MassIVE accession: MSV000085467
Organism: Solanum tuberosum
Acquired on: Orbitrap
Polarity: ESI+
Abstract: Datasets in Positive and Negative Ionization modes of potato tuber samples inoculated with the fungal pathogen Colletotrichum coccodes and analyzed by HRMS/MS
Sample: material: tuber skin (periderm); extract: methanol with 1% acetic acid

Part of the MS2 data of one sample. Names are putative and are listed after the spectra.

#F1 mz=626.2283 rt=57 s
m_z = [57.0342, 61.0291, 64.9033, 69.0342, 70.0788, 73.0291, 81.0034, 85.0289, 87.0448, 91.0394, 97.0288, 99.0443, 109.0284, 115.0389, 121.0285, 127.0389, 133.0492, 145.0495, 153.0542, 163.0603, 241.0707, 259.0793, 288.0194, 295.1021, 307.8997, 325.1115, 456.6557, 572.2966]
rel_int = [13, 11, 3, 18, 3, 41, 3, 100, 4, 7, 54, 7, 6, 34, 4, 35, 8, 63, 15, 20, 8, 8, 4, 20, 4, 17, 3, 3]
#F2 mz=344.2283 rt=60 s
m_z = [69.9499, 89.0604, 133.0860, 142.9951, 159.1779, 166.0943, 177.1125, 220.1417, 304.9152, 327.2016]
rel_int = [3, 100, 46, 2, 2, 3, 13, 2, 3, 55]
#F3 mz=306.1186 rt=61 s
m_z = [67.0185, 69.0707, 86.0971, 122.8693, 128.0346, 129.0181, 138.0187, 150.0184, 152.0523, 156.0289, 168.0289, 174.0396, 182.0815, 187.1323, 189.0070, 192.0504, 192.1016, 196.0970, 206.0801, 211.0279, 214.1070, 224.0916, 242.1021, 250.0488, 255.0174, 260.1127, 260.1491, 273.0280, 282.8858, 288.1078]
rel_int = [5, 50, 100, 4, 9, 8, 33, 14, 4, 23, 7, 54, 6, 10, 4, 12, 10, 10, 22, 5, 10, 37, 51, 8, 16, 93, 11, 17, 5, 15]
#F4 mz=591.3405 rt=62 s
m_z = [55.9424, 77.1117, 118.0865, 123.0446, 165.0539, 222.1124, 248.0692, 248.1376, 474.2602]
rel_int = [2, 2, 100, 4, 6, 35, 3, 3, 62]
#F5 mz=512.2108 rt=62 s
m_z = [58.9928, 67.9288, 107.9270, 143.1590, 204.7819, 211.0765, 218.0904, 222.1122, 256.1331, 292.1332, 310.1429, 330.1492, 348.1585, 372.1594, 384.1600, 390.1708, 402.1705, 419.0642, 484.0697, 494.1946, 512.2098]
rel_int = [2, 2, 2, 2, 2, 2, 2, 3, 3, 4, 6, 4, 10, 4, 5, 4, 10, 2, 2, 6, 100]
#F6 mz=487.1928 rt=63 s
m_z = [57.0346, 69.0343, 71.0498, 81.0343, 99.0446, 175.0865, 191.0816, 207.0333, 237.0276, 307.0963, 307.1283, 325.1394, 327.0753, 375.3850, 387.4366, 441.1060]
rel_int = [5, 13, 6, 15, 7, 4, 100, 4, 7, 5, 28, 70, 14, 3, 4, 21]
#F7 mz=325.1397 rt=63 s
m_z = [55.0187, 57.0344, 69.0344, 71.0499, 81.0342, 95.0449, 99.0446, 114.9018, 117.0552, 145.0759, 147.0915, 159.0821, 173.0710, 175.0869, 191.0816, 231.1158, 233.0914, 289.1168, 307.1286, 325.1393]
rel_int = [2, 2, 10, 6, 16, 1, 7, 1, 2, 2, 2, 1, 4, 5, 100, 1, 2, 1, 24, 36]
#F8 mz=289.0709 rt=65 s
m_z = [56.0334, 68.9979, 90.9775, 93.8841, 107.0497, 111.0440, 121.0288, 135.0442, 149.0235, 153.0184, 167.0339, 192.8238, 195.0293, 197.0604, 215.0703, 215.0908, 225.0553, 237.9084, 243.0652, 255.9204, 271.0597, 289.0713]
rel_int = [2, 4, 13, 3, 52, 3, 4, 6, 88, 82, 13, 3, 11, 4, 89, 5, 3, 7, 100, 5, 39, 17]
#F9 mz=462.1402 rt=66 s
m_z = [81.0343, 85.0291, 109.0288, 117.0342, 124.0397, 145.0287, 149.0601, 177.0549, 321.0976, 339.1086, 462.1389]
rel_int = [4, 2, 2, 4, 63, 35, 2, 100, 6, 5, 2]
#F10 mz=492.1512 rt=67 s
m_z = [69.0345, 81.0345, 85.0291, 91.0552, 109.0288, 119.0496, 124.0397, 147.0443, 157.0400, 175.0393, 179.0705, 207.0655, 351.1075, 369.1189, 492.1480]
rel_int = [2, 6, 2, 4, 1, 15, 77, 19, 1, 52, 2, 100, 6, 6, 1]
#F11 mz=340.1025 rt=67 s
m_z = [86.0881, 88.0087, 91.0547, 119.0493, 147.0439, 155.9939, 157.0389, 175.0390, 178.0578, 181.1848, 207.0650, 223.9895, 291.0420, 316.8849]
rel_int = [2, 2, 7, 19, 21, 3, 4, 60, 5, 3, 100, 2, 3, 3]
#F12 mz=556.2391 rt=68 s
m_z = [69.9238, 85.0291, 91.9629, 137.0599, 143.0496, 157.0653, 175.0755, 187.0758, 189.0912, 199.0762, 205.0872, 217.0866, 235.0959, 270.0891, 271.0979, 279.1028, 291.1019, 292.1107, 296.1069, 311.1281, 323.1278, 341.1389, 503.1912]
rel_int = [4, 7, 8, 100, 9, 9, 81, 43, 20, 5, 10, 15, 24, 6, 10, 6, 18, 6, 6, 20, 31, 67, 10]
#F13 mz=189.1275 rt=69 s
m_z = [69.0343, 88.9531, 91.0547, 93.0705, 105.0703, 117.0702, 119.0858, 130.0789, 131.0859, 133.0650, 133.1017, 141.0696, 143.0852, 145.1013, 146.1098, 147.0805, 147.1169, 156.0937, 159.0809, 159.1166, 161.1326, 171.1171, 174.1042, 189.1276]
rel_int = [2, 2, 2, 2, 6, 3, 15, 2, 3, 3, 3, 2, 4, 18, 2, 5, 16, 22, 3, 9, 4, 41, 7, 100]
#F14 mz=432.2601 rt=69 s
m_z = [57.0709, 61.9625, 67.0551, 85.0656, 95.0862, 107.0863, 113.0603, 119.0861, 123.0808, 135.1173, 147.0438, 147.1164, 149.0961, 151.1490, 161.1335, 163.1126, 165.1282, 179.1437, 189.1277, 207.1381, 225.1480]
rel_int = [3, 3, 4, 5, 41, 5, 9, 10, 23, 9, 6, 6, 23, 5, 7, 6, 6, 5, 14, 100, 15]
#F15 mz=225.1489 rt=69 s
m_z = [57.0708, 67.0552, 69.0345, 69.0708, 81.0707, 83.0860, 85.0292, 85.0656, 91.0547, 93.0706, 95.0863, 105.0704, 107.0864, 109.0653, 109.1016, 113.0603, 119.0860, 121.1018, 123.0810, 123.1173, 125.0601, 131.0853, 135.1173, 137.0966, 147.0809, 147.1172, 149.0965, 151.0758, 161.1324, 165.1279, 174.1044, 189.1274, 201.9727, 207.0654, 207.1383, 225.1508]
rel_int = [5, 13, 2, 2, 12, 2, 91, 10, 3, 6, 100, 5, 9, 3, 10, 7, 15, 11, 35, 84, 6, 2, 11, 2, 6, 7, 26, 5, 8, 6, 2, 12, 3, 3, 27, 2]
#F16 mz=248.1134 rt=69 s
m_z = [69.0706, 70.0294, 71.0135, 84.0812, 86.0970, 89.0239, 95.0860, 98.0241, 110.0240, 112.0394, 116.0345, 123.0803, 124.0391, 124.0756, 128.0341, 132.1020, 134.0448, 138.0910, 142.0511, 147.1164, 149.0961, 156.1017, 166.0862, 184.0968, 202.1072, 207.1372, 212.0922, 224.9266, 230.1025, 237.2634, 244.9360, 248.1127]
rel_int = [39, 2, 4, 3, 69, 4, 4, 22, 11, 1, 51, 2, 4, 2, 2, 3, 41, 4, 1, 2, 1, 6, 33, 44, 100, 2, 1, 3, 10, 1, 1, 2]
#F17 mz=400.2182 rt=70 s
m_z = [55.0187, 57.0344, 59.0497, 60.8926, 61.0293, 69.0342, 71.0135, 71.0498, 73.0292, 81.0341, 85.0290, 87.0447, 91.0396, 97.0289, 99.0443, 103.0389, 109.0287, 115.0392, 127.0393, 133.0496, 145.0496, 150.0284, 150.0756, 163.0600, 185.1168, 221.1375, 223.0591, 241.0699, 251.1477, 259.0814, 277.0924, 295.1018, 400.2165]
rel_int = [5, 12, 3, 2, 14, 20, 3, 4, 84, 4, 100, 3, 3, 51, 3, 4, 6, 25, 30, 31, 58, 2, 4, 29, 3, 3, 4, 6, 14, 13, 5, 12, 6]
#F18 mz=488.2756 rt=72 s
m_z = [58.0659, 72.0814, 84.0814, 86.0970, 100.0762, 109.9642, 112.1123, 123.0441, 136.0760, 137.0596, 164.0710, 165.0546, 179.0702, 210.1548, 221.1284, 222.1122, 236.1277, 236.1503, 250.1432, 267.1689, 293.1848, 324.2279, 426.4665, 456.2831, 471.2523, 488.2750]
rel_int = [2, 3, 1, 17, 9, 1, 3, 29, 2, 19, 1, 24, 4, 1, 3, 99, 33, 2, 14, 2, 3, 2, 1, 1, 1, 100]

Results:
F1 (626.2283): Ion C25H40NO17+, likely [M+NH4]+ of C25H36O17; structure open.
Annotated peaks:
  325.1115 = C22H15NO2+•
  295.1021 = C11H19O9+
  241.0707 = C11H13O6+
  163.0603 = C6H11O5+
  153.0542 = C8H9O3+
  145.0495 = C6H9O4+
  133.0492 = C5H9O4+
  127.0389 = C6H7O3+
  115.0389 = C5H7O3+
  109.0284 = C6H5O2+
  99.0443 = C5H7O2+
  97.0288 = C5H5O2+
  91.0394 = C3H7O3+
  87.0448 = C4H7O2+
  85.0289 = C4H5O2+
  73.0291 = C3H5O2+
  69.0342 = C4H5O+
  61.0291 = C2H5O2+
  57.0342 = C3H5O+
F2 (344.2283): Best structure, with high confidence: heptaethylene glycol, OCCOCCOCCOCCOCCOCCOCCO (C14H30O8, [M+NH4]+).
Annotated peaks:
  327.2016 = C14H31O8+ (NH3 lost)
  177.1125 = C8H17O4+ from *CCOCCOCCOCCO
  133.0860 = C6H13O3+ from *CCOCCOCCO
  89.0604 = C4H9O2+ from *CCOCCO
Possible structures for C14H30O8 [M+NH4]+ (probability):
  0.95 heptaethylene glycol, OCCOCCOCCOCCOCCOCCOCCO
  0.05 something else
F3 (306.1186): Composition C12H20NO8+; not identified further.
Annotated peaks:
  288.1078 = C12H18NO7+ (H2O lost)
  260.1127 = C11H18NO6+ (CH2O2 lost)
  242.1021 = C11H16NO5+ (CH2O2 + H2O lost)
  224.0916 = C11H14NO4+ (CH6O4 lost)
  214.1070 = C10H16NO4+ (C2H4O4 lost)
  196.0970 = C10H14NO3+
  192.1016 = C11H14NO2+
  192.0504 = C6H10NO6+
  187.1323 = C10H19O3+
  182.0815 = C9H12NO3+
  174.0396 = C6H8NO5+
  168.0289 = C7H6NO4+
  156.0289 = C6H6NO4+
  150.0184 = C7H4NO3+
  138.0187 = C6H4NO3+
  129.0181 = C5H5O4+
  128.0346 = C5H6NO3+
  86.0971 = C5H12N+
  69.0707 = C5H9+
  67.0185 = C4H3O+
F4 (591.3405): No confident match or formula.
F5 (512.2108): No confident match or formula.
F6 (487.1928): Composition C21H31N2O11+; not identified further.
Annotated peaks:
  325.1394 = C15H21N2O6+
  307.1283 = C15H19N2O5+
  307.0963 = C19H15O4+
  191.0816 = C10H11N2O2+
  99.0446 = C5H7O2+
  81.0343 = C5H5O+
  71.0498 = C4H7O+
  69.0343 = C4H5O+
F7 (325.1397): Composition C15H21N2O6+; not identified further. Likely class: Diazanaphthalenes.
Annotated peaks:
  325.1393 = C15H21N2O6+ precursor
  307.1286 = C15H19N2O5+ (H2O lost)
  191.0816 = C10H11N2O2+
  175.0869 = C10H11N2O+
  99.0446 = C5H7O2+
  81.0342 = C5H5O+
  71.0499 = C4H7O+
  69.0344 = C4H5O+
F8 (289.0709): C15H12O6, seen as [M+H]+. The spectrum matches Dihydrokaempferol, c1cc(C2Oc3cc(O)cc(O)c3C(=O)C2O)ccc1O (MSI level 2).
Annotated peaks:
  289.0713 = C15H13O6+ precursor
  271.0597 = C15H11O5+ (H2O lost)
  243.0652 = C14H11O4+ (CH2O2 lost)
  215.0703 = C13H11O3+ (C2H2O3 lost)
  197.0604 = C13H9O2+ (C2H4O4 lost)
  195.0293 = C9H7O5+ from *C1Oc2cc(O)cc(O)c2C(=O)C1O
  167.0339 = C8H7O4+
  153.0184 = C7H5O4+
  149.0235 = C8H5O3+
  135.0442 = C8H7O2+
  121.0288 = C7H5O2+
  107.0497 = C7H7O+
F9 (462.1402): Composition C22H24NO10+; not identified further.
Annotated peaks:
  462.1389 = C22H24NO10+ precursor
  339.1086 = C16H19O8+
  321.0976 = C16H17O7+
  177.0549 = C10H9O3+
  145.0287 = C9H5O2+
  124.0397 = C6H6NO2+
F10 (492.1512): Ion C23H26NO11+, likely [M+H]+ of C23H25NO11; structure open.
Annotated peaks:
  492.1480 = C23H26NO11+ precursor
  369.1189 = C17H21O9+
  351.1075 = C17H19O8+
  207.0655 = C11H11O4+
  175.0393 = C10H7O3+
  147.0443 = C9H7O2+
  124.0397 = C6H6NO2+
  119.0496 = C8H7O+
  81.0345 = C5H5O+
Possible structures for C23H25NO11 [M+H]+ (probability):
  0.21 COc1cc(C=CC(=O)OCC2OC(OC(=O)c3cccnc3)C(O)C(O)C2O)cc(OC)c1O (in silico)
  0.79 something else
F11 (340.1025): Composition C15H18NO8+; not identified further.
Annotated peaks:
  207.0650 = C11H11O4+
  175.0390 = C10H7O3+
  147.0439 = C9H7O2+
  119.0493 = C8H7O+
  91.0547 = C7H7+
F12 (556.2391): [M+NH4]+ of C26H34O12; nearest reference COc1cc(C(O)C2COC(c3ccc(OC4OC(CO)C(O)C(O)C4O)c(OC)c3)C2CO)ccc1O, or a close isomer. The isomer olivil 4-O-glucopyranoside (COc1cc(CC2(O)COC(c3ccc(OC4OC(CO)C(O)C(O)C4O)c(OC)c3)C2CO)ccc1O) fits about as well.
Annotated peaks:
  291.1019 = C19H15O3+
  279.1028 = C18H15O3+
  271.0979 = C16H15O4+
  217.0866 = C13H13O3+
  205.0872 = C12H13O3+
  189.0912 = C12H13O2+
  187.0758 = C12H11O2+
  175.0755 = C11H11O2+
  157.0653 = C11H9O+
  137.0599 = C8H9O2+
F13 (189.1275): Composition C13H17O+; not identified further.
Annotated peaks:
  189.1276 = C13H17O+ precursor
  174.1042 = C12H14O+•
  171.1171 = C13H15+ (H2O lost)
  161.1326 = C12H17+ (CO lost)
  159.1166 = C12H15+ (CH2O lost)
  159.0809 = C11H11O+ (C2H6 lost)
  156.0937 = C12H12+•
  147.1169 = C11H15+ (C2H2O lost)
  147.0805 = C10H11O+ (C3H6 lost)
  145.1013 = C11H13+ (C2H4O lost)
  143.0852 = C11H11+ (C2H6O lost)
  141.0696 = C11H9+ (C2H8O lost)
  133.1017 = C10H13+ (C3H4O lost)
  133.0650 = C9H9O+ (C4H8 lost)
  131.0859 = C10H11+ (C3H6O lost)
  119.0858 = C9H11+ (C4H6O lost)
  117.0702 = C9H9+ (C4H8O lost)
  105.0703 = C8H9+ (C5H8O lost)
  93.0705 = C7H9+ (C6H8O lost)
  91.0547 = C7H7+ (C6H10O lost)
  69.0343 = C4H5O+
F14 (432.2601): Ion C21H38NO8+, likely [M+NH4]+ of C21H34O8; structure open.
Annotated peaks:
  225.1480 = C13H21O3+
  207.1381 = C13H19O2+
  189.1277 = C13H17O+
  179.1437 = C12H19O+
  165.1282 = C11H17O+
  163.1126 = C11H15O+
  161.1335 = C12H17+
  151.1490 = C11H19+
  149.0961 = C10H13O+
  147.1164 = C11H15+
  147.0438 = C9H7O2+
  135.1173 = C10H15+
  123.0808 = C8H11O+
  119.0861 = C9H11+
  113.0603 = C6H9O2+
  107.0863 = C8H11+
  95.0862 = C7H11+
  85.0656 = C5H9O+
F15 (225.1489): Composition C13H21O3+; not identified further.
Annotated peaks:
  225.1508 = C13H21O3+ precursor
  207.1383 = C13H19O2+ (H2O lost)
  189.1274 = C13H17O+ (2 H2O lost)
  165.1279 = C11H17O+ (C2H4O2 lost)
  161.1324 = C12H17+ (CH2O2 + H2O lost)
  151.0758 = C9H11O2+ (C4H10O lost)
  149.0965 = C10H13O+ (C3H8O2 lost)
  147.1172 = C11H15+ (C2H6O3 lost)
  147.0809 = C10H11O+ (C3H10O2 lost)
  135.1173 = C10H15+ (C3H6O3 lost)
  125.0601 = C7H9O2+
  123.1173 = C9H15+
  123.0810 = C8H11O+
  121.1018 = C9H13+
  119.0860 = C9H11+
  113.0603 = C6H9O2+
  109.1016 = C8H13+
  107.0864 = C8H11+
  105.0704 = C8H9+
  95.0863 = C7H11+
  93.0706 = C7H9+
  85.0656 = C5H9O+
  85.0292 = C4H5O2+
  81.0707 = C6H9+
  67.0552 = C5H7+
  57.0708 = C4H9+
F16 (248.1134): Level 3: related to the [M+H]+ ion of 2-(3-carboxypropanoylamino)-3-methylpentanoic acid, CCC(C)C(NC(=O)CCC(=O)O)C(=O)O, with +O (+15.9949 Da). So [M+H]+ of C10H17NO6. Treat the relationship as a lead only.
Annotated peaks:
  248.1127 = C10H18NO6+ precursor
  230.1025 = C10H16NO5+ (H2O lost)
  202.1072 = C9H16NO4+ (CH2O2 lost)
  184.0968 = C9H14NO3+ (CH2O2 + H2O lost)
  134.0448 = C4H8NO4+
  132.1020 = C6H14NO2+
  116.0345 = C4H6NO3+
  89.0239 = C3H5O3+
  86.0970 = C5H12N+
  71.0135 = C3H3O2+
  69.0706 = C5H9+
F17 (400.2182): Ion C16H34NO10+, likely [M+NH4]+ of C16H30O10; structure open. Likely class: Fatty Acyls.
Annotated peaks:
  400.2165 = C16H34NO10+ precursor
  163.0600 = C6H11O5+
  145.0496 = C6H9O4+
  133.0496 = C5H9O4+
  127.0393 = C6H7O3+
  115.0392 = C5H7O3+
  109.0287 = C6H5O2+
  103.0389 = C4H7O3+
  97.0289 = C5H5O2+
  85.0290 = C4H5O2+
  73.0292 = C3H5O2+
  69.0342 = C4H5O+
  61.0293 = C2H5O2+
  57.0344 = C3H5O+
  55.0187 = C3H3O+
Possible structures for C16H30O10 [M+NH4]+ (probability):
  0.10 CC(C)CCOC1OC(COC2OCC(O)C(O)C2O)C(O)C(O)C1O
  0.08 CCCCCOC1OC(COC2OCC(O)C(O)C2O)C(O)C(O)C1O (in silico)
  0.82 something else
F18 (488.2756): Composition C26H38N3O6+; not identified further.
Annotated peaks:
  488.2750 = C26H38N3O6+ precursor
  250.1432 = C14H20NO3+
  236.1277 = C13H18NO3+
  222.1122 = C12H16NO3+
  165.0546 = C9H9O3+
  137.0596 = C8H9O2+
  123.0441 = C7H7O2+
  100.0762 = C5H10NO+
  86.0970 = C5H12N+
